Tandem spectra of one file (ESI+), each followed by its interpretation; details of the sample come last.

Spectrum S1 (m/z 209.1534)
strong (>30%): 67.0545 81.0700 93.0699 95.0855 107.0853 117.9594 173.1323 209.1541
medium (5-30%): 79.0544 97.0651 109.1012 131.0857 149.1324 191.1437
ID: Ion formula C13H21O2+; adduct and structure open. (p = 1.00). Elutes at 491 s.
Fragment ions: 67.0545: C5H7+; 79.0544: C6H7+; 81.0700: C6H9+; 93.0699: C7H9+; 95.0855: C7H11+; 97.0651: C6H9O+; 107.0853: C8H11+; 109.1012: C8H13+; 131.0857: C10H11+ (C3H10O2 lost); 149.1324: C11H17+ (C2H4O2 lost); 173.1323: C13H17+ (2 H2O lost); 191.1437: C13H19O+ (H2O lost); 209.1541: precursor

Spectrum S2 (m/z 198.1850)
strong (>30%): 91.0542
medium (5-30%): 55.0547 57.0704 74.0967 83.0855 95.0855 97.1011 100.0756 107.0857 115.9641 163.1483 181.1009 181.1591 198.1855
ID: Ion formula C12H24NO+; adduct and structure open. (p = 0.99). Elutes at 492 s.
Fragment ions: 55.0547: C4H7+; 57.0704: C4H9+; 74.0967: C4H12N+; 83.0855: C6H11+; 91.0542: C7H7+; 95.0855: C7H11+; 97.1011: C7H13+; 100.0756: C5H10NO+ (C7H14 lost); 107.0857: C8H11+ (C4H13NO lost); 163.1483: C12H19+ (H2O + NH3 lost); 181.1591: C12H21O+ (NH3 lost); 198.1855: precursor

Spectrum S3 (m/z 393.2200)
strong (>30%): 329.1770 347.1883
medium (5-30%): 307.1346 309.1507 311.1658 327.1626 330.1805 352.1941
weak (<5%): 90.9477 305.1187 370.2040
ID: Unassigned. Elutes at 494 s.

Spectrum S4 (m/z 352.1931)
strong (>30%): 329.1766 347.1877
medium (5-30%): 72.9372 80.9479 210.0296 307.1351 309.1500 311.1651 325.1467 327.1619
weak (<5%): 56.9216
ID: No annotation. Elutes at 495 s.

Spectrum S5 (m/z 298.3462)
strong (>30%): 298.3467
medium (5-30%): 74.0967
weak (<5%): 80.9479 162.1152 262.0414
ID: Ion formula C20H44N+; adduct and structure open. Likely class: Organonitrogen compounds. (p = 1.00). Elutes at 497 s.
Fragment ions: 74.0967: C4H12N+; 298.3467: precursor

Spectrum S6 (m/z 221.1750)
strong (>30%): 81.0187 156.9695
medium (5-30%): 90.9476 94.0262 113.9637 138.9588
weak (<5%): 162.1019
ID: No annotation. Elutes at 498 s.

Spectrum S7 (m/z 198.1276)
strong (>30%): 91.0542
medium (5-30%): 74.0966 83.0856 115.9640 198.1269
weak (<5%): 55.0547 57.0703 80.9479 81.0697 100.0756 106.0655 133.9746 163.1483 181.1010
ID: Ion formula C14H16N+; adduct and structure open. (p = 1.00). Elutes at 498 s.
Fragment ions: 83.0856: C6H11+; 91.0542: C7H7+; 106.0655: C7H8N+ (C7H8 lost); 198.1269: precursor

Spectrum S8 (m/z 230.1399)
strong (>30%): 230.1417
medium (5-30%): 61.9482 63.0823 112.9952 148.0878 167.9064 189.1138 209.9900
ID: Unknown. Elutes at 515 s.

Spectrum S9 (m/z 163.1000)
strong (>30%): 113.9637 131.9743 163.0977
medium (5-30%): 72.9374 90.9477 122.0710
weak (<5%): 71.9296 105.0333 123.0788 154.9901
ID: No annotation. Elutes at 519 s.

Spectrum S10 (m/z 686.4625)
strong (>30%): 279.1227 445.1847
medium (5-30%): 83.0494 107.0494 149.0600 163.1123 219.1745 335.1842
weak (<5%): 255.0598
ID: Ion C40H64NO8+, likely [M+NH4]+ of C40H60O8; structure open. Likely class: Benzene and substituted derivatives. (p = 0.96). Elutes at 519 s.
Fragment ions: 83.0494: C5H7O+; 107.0494: C7H7O+; 149.0600: C9H9O2+; 163.1123: C11H15O+; 219.1745: C15H23O+; 279.1227: C15H19O5+; 335.1842: C19H27O5+; 445.1847: C24H29O8+
Structure candidates for C40H60O8 [M+NH4]+, most likely first: CC(C)(C)c1cc(CCC(=O)OCC2(COC(=O)CCc3cc(C(C)(C)C)c(O)c(C(C)(C)C)c3)COCOC2)cc(C(C)(C)C)c1O (in silico) (0.19); CC(COC=O)(COC(=O)CCc1cc(C(C)(C)C)c(O)c(C(C)(C)C)c1)COC(=O)CCc1cc(C(C)(C)C)c(O)c(C(C)(C)C)c1 (0.05); not listed (0.76)

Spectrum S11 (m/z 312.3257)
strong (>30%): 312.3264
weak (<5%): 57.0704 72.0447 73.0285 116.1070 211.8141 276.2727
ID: Ion formula C20H42NO+; adduct and structure open. (p = 0.98). Elutes at 528 s.
Fragment ions: 57.0704: C4H9+; 72.0447: C3H6NO+; 116.1070: C6H14NO+; 312.3264: precursor

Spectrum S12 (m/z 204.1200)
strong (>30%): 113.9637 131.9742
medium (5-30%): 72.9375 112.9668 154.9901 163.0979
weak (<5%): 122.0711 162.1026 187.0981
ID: Not annotated. Elutes at 529 s.

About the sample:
Source: Homo sapiens
Mass spectrometer: Q Exactive
Study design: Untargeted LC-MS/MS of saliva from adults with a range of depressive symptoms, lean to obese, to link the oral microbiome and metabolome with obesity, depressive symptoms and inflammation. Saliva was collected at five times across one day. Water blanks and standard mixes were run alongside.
This injection: material: saliva; extract: 80% methanol; time: waking
Dataset: SEED - Saliva Dataset
MassIVE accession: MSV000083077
